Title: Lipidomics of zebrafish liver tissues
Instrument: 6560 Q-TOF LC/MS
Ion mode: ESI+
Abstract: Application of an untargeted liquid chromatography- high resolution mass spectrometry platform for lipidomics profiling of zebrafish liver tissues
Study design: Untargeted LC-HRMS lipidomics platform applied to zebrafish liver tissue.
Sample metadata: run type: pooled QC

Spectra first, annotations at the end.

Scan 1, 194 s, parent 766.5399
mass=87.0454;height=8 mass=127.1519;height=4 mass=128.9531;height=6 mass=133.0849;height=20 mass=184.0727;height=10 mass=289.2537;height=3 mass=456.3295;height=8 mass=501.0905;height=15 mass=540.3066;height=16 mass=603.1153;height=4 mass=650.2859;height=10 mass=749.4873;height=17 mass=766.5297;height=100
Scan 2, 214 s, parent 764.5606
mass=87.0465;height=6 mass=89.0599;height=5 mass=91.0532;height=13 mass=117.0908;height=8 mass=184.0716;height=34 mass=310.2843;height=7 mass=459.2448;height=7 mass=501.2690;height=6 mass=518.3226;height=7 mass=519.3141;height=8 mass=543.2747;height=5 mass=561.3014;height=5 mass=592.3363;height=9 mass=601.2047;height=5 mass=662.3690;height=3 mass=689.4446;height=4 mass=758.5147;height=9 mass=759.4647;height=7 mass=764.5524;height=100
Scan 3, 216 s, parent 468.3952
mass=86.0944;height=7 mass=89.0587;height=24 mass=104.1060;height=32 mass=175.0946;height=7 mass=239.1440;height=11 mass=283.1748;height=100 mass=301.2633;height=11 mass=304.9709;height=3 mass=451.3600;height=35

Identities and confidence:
1 (766.5399): Formula only (level 4): ion C43H77NO8P+; adduct uncertain.
Assigned peaks: 766.5297 precursor; 540.3066 C28H47NO7P+; 289.2537 C20H33O+; 184.0727 C5H15NO4P+
2 (764.5606): ether phosphatidylcholine; PC O-36:6; C44H78NO7P; [M+H]+. Only the total of carbons and double bonds is known.
Assigned peaks: 764.5524 precursor; 518.3226 C26H49NO7P+; 184.0716 C9H12O4+•; 117.0908 C6H13O2+; 91.0532 C7H7+
3 (468.3952): Ion formula C24H54NO7+; adduct and structure open.
Assigned peaks: 451.3600 C24H51O7+ loss of NH3; 283.1748 C12H27O7+
